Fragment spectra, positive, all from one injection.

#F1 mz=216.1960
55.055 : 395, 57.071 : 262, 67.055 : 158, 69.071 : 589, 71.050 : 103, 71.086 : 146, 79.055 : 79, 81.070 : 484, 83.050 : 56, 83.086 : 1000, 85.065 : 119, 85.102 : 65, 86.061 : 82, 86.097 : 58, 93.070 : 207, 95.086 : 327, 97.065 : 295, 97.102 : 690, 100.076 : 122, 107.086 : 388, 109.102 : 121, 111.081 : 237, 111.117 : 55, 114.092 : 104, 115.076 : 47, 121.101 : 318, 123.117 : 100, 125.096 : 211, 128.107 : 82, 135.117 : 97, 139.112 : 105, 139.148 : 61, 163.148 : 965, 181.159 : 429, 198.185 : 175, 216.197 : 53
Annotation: Ion formula C12H26NO2+; adduct and structure open. (p = 1.00). Retention 366 s.
Fragment ions: 55.055 C4H7+ | 57.071 C4H9+ | 67.055 C5H7+ | 69.071 C5H9+ | 71.050 C4H7O+ | 71.086 C5H11+ | 79.055 C6H7+ | 81.070 C6H9+ | 83.050 C5H7O+ | 83.086 C6H11+ | 85.065 C5H9O+ | 85.102 C6H13+ | 86.061 C4H8NO+ | 86.097 C5H12N+ | 93.070 C7H9+ | 95.086 C7H11+ | 97.065 C6H9O+ | 97.102 C7H13+ | 100.076 C5H10NO+ | 107.086 C8H11+ | 109.102 C8H13+ | 111.081 C7H11O+ | 111.117 C8H15+ | 114.092 C6H12NO+ | 115.076 C6H11O2+ | 121.101 C9H13+ | 123.117 C9H15+ | 128.107 C7H14NO+ | 135.117 C10H15+ | 139.112 C9H15O+ | 139.148 C10H19+ | 163.148 C12H19+ | 181.159 C12H21O+ | 198.185 C12H24NO+ | 216.197 C12H26NO2+ precursor

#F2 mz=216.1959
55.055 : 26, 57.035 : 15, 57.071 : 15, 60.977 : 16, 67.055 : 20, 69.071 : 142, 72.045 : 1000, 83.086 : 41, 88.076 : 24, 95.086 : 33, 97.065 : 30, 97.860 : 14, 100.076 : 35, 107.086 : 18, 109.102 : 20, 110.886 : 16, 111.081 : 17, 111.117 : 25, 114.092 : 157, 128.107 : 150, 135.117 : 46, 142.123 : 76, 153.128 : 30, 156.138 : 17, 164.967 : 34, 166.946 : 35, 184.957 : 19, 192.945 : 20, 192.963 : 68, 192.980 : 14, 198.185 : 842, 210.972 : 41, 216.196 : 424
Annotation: C12H26NO2+; most likely C12H25NO2 as [M+H]+. No structure assigned. Class: Fatty Acyls. (p = 0.96). Retention 345 s.
Fragment ions: 69.071 C5H9+ | 72.045 C3H6NO+ | 83.086 C6H11+ | 114.092 C6H12NO+ | 128.107 C7H14NO+ | 135.117 C10H15+ | 142.123 C8H16NO+ | 198.185 C12H24NO+ | 216.196 C12H26NO2+ precursor

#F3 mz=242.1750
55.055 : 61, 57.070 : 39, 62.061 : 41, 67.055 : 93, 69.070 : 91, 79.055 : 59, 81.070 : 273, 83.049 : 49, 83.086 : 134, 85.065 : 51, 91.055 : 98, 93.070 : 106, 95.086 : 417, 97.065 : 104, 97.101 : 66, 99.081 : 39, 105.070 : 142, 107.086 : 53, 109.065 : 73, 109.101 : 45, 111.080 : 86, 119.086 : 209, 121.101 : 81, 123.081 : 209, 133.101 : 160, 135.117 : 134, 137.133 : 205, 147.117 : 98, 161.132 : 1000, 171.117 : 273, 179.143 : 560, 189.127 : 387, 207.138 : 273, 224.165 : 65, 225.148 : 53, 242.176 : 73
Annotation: Ion formula C13H24NO3+; adduct and structure open. (p = 0.99). Retention 345 s.
Fragment ions: 55.055 C4H7+ | 62.061 C2H8NO+ | 67.055 C5H7+ | 69.070 C5H9+ | 79.055 C6H7+ | 81.070 C6H9+ | 83.049 C5H7O+ | 83.086 C6H11+ | 85.065 C5H9O+ | 91.055 C7H7+ | 93.070 C7H9+ | 95.086 C7H11+ | 97.065 C6H9O+ | 97.101 C7H13+ | 105.070 C8H9+ | 107.086 C8H11+ | 109.065 C7H9O+ | 109.101 C8H13+ | 111.080 C7H11O+ | 119.086 C9H11+ | 121.101 C9H13+ | 123.081 C8H11O+ | 133.101 C10H13+ | 135.117 C10H15+ | 137.133 C10H17+ | 147.117 C11H15+ | 161.132 C12H17+ | 171.117 C13H15+ | 179.143 C12H19O+ | 189.127 C13H17O+ | 207.138 C13H19O2+ | 224.165 C13H22NO2+ | 225.148 C13H21O3+ | 242.176 C13H24NO3+ precursor

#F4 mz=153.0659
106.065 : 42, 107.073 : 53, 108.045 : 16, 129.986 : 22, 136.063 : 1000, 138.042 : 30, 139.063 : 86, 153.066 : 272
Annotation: C7H9N2O2+; most likely C7H8N2O2 as [M+H]+. No structure assigned. (p = 1.00). Retention 367 s.
Fragment ions: 136.063 C7H8N2O+• | 153.066 C7H9N2O2+ precursor
Ranked candidates for C7H8N2O2 [M+H]+: 44% N-methyl-4-nitroaniline, CNc1ccc([N+](=O)[O-])cc1 | 21% 2-Methyl-4-nitroaniline, Cc1cc([N+](=O)[O-])ccc1N | 19% Amino-nitro-toluene, Cc1ccc([N+](=O)[O-])cc1N | 16% something else

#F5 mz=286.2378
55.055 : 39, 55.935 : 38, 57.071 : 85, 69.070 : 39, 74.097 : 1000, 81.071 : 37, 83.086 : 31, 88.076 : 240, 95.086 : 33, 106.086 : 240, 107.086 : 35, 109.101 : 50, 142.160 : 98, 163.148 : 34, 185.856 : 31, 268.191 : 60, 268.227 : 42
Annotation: Ion formula C16H32NO3+; adduct and structure open. (p = 1.00). Retention 362 s.
Fragment ions: 57.071 C4H9+ | 74.097 C4H12N+ | 88.076 C4H10NO+ | 106.086 C4H12NO2+ | 109.101 C8H13+ | 142.160 C9H20N+

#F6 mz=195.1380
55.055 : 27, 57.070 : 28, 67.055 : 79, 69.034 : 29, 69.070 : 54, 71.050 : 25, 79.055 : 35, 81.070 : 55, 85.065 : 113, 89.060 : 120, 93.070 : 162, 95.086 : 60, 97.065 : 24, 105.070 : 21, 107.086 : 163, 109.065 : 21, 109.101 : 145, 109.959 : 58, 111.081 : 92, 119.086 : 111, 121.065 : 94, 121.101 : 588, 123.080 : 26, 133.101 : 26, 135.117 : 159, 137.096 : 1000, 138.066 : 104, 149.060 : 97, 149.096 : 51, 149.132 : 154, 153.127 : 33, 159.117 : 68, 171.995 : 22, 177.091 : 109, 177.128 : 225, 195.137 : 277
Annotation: Ion formula C12H19O2+; adduct and structure open. (p = 1.00). Retention 357 s.
Fragment ions: 67.055 C5H7+ | 69.070 C5H9+ | 81.070 C6H9+ | 85.065 C5H9O+ | 93.070 C7H9+ | 95.086 C7H11+ | 107.086 C8H11+ | 109.101 C8H13+ | 111.081 C7H11O+ | 119.086 C9H11+ | 121.065 C8H9O+ | 121.101 C9H13+ | 135.117 C10H15+ | 137.096 C9H13O+ | 149.096 C10H13O+ | 149.132 C11H17+ | 159.117 C12H15+ | 177.128 C12H17O+ | 195.137 C12H19O2+ precursor

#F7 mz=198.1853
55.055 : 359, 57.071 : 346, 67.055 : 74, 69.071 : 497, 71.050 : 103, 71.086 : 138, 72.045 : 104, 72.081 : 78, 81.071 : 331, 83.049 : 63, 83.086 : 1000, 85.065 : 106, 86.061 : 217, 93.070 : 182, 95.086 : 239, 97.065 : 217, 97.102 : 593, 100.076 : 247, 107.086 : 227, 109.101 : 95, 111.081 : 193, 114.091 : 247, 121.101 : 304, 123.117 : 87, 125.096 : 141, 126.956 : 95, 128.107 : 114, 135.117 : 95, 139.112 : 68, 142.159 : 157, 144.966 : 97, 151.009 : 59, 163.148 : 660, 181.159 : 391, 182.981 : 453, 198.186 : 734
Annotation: Ion formula C12H24NO+; adduct and structure open. Class: Fatty Acyls. (p = 1.00). Retention 367 s.
Fragment ions: 55.055 C4H7+ | 57.071 C4H9+ | 67.055 C5H7+ | 69.071 C5H9+ | 71.050 C4H7O+ | 71.086 C5H11+ | 72.045 C3H6NO+ | 72.081 C4H10N+ | 81.071 C6H9+ | 83.049 C5H7O+ | 83.086 C6H11+ | 85.065 C5H9O+ | 86.061 C4H8NO+ | 93.070 C7H9+ | 95.086 C7H11+ | 97.065 C6H9O+ | 97.102 C7H13+ | 100.076 C5H10NO+ | 107.086 C8H11+ | 109.101 C8H13+ | 111.081 C7H11O+ | 114.091 C6H12NO+ | 121.101 C9H13+ | 123.117 C9H15+ | 125.096 C8H13O+ | 128.107 C7H14NO+ | 135.117 C10H15+ | 139.112 C9H15O+ | 142.159 C9H20N+ | 163.148 C12H19+ | 181.159 C12H21O+ | 198.186 C12H24NO+ precursor

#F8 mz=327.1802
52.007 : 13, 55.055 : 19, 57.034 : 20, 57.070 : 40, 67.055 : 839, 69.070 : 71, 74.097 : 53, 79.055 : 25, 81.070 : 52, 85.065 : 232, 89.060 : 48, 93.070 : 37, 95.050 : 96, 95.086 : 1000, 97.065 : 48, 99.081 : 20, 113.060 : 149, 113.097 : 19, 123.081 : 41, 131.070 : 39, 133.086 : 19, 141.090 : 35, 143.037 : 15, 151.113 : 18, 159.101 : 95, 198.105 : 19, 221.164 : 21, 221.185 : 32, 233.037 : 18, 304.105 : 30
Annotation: Ion formula C17H27O6+; adduct and structure open. (p = 0.94). Retention 359 s.
Fragment ions: 67.055 C5H7+ | 69.070 C5H9+ | 81.070 C6H9+ | 85.065 C5H9O+ | 89.060 C4H9O2+ | 95.050 C6H7O+ | 95.086 C7H11+ | 97.065 C6H9O+ | 113.060 C6H9O2+ | 123.081 C8H11O+ | 159.101 C8H15O3+

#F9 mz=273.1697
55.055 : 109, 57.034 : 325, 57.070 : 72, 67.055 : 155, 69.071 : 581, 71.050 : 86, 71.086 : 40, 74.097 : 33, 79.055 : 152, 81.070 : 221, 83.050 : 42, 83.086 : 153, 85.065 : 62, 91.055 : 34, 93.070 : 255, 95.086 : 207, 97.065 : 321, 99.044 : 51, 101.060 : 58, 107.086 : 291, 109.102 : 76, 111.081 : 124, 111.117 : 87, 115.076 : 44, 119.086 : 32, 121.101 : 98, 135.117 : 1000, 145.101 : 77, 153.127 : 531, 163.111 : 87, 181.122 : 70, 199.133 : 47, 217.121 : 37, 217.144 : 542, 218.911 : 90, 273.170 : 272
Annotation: C14H25O5+; most likely C14H24O5 as [M+H]+. No structure assigned. (p = 0.87). Retention 353 s.
Fragment ions: 55.055 C4H7+ | 57.034 C3H5O+ | 57.070 C4H9+ | 67.055 C5H7+ | 69.071 C5H9+ | 71.050 C4H7O+ | 71.086 C5H11+ | 79.055 C6H7+ | 81.070 C6H9+ | 83.050 C5H7O+ | 83.086 C6H11+ | 85.065 C5H9O+ | 93.070 C7H9+ | 95.086 C7H11+ | 97.065 C6H9O+ | 99.044 C5H7O2+ | 101.060 C5H9O2+ | 107.086 C8H11+ | 109.102 C8H13+ | 111.081 C7H11O+ | 111.117 C8H15+ | 115.076 C6H11O2+ | 121.101 C9H13+ | 135.117 C10H15+ | 145.101 C11H13+ | 153.127 C10H17O+ | 181.122 C11H17O2+ | 199.133 C11H19O3+ | 217.144 C11H21O4+ | 273.170 C14H25O5+ precursor

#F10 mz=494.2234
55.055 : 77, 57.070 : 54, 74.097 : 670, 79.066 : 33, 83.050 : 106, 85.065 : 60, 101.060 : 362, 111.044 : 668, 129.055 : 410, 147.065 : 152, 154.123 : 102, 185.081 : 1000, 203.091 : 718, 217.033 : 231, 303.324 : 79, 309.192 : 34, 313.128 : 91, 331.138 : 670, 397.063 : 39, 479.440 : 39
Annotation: Ion formula C21H36NO12+; adduct and structure open. (p = 0.99). Retention 346 s.
Fragment ions: 55.055 C4H7+ | 57.070 C4H9+ | 83.050 C5H7O+ | 85.065 C5H9O+ | 101.060 C5H9O2+ | 111.044 C6H7O2+ | 129.055 C6H9O3+ | 147.065 C6H11O4+ | 154.123 C9H16NO+ | 185.081 C9H13O4+ | 203.091 C9H15O5+

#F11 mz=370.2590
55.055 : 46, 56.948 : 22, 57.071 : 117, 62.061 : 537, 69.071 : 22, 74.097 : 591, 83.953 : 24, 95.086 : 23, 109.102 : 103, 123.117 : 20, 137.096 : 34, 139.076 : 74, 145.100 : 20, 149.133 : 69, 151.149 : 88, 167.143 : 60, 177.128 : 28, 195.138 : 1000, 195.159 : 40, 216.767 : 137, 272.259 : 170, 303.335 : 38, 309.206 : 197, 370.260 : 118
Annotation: Ion formula C20H36NO5+; adduct and structure open. (p = 0.99). Retention 362 s.
Fragment ions: 55.055 C4H7+ | 57.071 C4H9+ | 62.061 C2H8NO+ | 74.097 C4H12N+ | 109.102 C8H13+ | 139.076 C8H11O2+ | 149.133 C11H17+ | 151.149 C11H19+ | 167.143 C11H19O+ | 195.138 C12H19O2+ | 272.259 C16H34NO2+ | 370.260 C20H36NO5+ precursor

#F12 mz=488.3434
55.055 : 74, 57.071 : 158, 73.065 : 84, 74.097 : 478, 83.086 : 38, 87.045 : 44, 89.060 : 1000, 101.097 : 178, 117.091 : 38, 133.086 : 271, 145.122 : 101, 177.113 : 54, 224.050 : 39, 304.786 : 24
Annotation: Ion formula C22H50NO10+; adduct and structure open. Class: Organooxygen compounds. (p = 0.97). Retention 346 s.
Fragment ions: 55.055 C4H7+ | 57.071 C4H9+ | 73.065 C4H9O+ | 87.045 C4H7O2+ | 89.060 C4H9O2+ | 101.097 C6H13O+ | 133.086 C6H13O3+ | 145.122 C8H17O2+ | 177.113 C8H17O4+

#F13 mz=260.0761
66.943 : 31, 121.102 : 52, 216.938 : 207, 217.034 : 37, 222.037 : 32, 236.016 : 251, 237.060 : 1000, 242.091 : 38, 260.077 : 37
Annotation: Unknown. Retention 356 s.

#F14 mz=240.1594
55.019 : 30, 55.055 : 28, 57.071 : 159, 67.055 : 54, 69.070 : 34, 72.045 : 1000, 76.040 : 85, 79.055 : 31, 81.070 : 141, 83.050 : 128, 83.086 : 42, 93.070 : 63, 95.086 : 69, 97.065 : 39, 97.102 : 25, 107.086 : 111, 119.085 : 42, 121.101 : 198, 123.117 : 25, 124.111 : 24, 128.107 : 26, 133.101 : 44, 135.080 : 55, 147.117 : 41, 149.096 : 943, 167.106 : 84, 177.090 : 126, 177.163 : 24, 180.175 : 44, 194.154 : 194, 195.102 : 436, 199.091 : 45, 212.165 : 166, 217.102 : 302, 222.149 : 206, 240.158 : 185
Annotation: Ion formula C13H22NO3+; adduct and structure open. (p = 0.97). Retention 353 s.
Fragment ions: 57.071 C4H9+ | 67.055 C5H7+ | 72.045 C3H6NO+ | 76.040 C2H6NO2+ | 81.070 C6H9+ | 83.050 C5H7O+ | 83.086 C6H11+ | 93.070 C7H9+ | 95.086 C7H11+ | 107.086 C8H11+ | 119.085 C9H11+ | 121.101 C9H13+ | 133.101 C10H13+ | 135.080 C9H11O+ | 147.117 C11H15+ | 149.096 C10H13O+ | 167.106 C10H15O2+ | 194.154 C12H20NO+ | 195.102 C11H15O3+ | 212.165 C12H22NO2+ | 222.149 C13H20NO2+ | 240.158 C13H22NO3+ precursor

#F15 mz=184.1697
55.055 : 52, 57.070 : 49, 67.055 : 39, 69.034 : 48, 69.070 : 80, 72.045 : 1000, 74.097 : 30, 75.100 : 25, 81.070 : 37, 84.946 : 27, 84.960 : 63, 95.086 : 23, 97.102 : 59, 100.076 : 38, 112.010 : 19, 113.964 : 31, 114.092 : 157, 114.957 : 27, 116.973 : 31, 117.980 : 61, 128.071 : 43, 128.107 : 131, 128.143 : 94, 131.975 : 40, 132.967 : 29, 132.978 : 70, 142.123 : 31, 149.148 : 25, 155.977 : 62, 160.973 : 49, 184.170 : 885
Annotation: Ion formula C11H22NO+; adduct and structure open. May be an in-source fragment. (p = 0.99). Retention 338 s.
Fragment ions: 55.055 C4H7+ | 57.070 C4H9+ | 69.034 C4H5O+ | 69.070 C5H9+ | 72.045 C3H6NO+ | 97.102 C7H13+ | 114.092 C6H12NO+ | 128.107 C7H14NO+ | 128.143 C8H18N+ | 184.170 C11H22NO+ precursor

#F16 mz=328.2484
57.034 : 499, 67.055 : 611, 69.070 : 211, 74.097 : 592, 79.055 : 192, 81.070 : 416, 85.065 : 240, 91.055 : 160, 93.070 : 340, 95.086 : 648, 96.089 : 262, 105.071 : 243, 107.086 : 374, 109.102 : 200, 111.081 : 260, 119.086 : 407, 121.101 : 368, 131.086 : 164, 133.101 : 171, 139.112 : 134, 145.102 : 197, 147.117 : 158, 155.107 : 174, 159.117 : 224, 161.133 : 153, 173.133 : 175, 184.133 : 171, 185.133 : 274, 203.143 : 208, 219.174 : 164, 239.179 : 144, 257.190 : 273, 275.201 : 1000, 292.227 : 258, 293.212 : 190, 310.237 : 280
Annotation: Ion formula C18H34NO4+; adduct and structure open. (p = 1.00). Retention 360 s.
Fragment ions: 57.034 C3H5O+ | 67.055 C5H7+ | 69.070 C5H9+ | 79.055 C6H7+ | 81.070 C6H9+ | 85.065 C5H9O+ | 91.055 C7H7+ | 93.070 C7H9+ | 95.086 C7H11+ | 105.071 C8H9+ | 107.086 C8H11+ | 109.102 C8H13+ | 111.081 C7H11O+ | 119.086 C9H11+ | 121.101 C9H13+ | 131.086 C10H11+ | 133.101 C10H13+ | 139.112 C9H15O+ | 145.102 C11H13+ | 147.117 C11H15+ | 155.107 C9H15O2+ | 159.117 C12H15+ | 161.133 C12H17+ | 173.133 C13H17+ | 184.133 C10H18NO2+ | 219.174 C15H23O+ | 257.190 C18H25O+ | 275.201 C18H27O2+ | 293.212 C18H29O3+

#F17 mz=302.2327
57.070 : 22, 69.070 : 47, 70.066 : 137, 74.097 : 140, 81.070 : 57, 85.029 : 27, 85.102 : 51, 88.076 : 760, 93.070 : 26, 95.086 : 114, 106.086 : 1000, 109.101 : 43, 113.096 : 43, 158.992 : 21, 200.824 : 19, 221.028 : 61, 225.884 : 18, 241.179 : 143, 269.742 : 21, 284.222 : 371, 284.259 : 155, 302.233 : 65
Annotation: C16H32NO4+; most likely C16H31NO4 as [M+H]+. No structure assigned. (p = 0.97). Retention 343 s.
Fragment ions: 69.070 C5H9+ | 70.066 C4H8N+ | 74.097 C4H12N+ | 81.070 C6H9+ | 85.102 C6H13+ | 88.076 C4H10NO+ | 95.086 C7H11+ | 106.086 C4H12NO2+ | 109.101 C8H13+ | 113.096 C7H13O+ | 302.233 C16H32NO4+ precursor

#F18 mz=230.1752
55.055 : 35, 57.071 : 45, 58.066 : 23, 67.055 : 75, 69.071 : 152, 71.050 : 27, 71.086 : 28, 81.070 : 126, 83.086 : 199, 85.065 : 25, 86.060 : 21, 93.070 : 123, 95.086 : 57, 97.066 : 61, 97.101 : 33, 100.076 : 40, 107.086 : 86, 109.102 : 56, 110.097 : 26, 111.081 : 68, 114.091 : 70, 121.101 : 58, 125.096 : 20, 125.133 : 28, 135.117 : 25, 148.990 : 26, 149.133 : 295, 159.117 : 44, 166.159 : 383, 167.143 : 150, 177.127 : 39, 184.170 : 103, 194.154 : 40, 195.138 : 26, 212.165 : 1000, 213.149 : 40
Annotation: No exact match. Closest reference: Dodecanedioic acid, O=C(O)CCCCCCCCCCC(=O)O ([M+H]+ 231.1591), shifted by -0.9840 (+HN -O). Ion C12H24NO3+, neutral C12H23NO3. The link is tentative. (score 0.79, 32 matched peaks). Retention 359 s.
Fragment ions: 55.055 C4H7+ | 57.071 C4H9+ | 67.055 C5H7+ | 69.071 C5H9+ | 71.050 C4H7O+ | 71.086 C5H11+ | 81.070 C6H9+ | 83.086 C6H11+ | 85.065 C5H9O+ | 93.070 C7H9+ | 95.086 C7H11+ | 97.066 C6H9O+ | 97.101 C7H13+ | 100.076 C5H10NO+ | 107.086 C8H11+ | 109.102 C8H13+ | 110.097 C7H12N+ | 111.081 C7H11O+ | 114.091 C6H12NO+ | 121.101 C9H13+ | 125.096 C8H13O+ | 125.133 C9H17+ | 135.117 C10H15+ | 149.133 C11H17+ | 159.117 C12H15+ | 166.159 C11H20N+ | 167.143 C11H19O+ | 177.127 C12H17O+ | 184.170 C11H22NO+ | 194.154 C12H20NO+ | 195.138 C12H19O2+ | 212.165 C12H22NO2+ | 213.149 C12H21O3+

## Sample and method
Instrument: Q Exactive HF
Preparation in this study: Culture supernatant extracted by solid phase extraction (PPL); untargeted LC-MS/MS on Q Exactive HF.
Extract: solid phase extraction (PPL)
Run type: medium control
Data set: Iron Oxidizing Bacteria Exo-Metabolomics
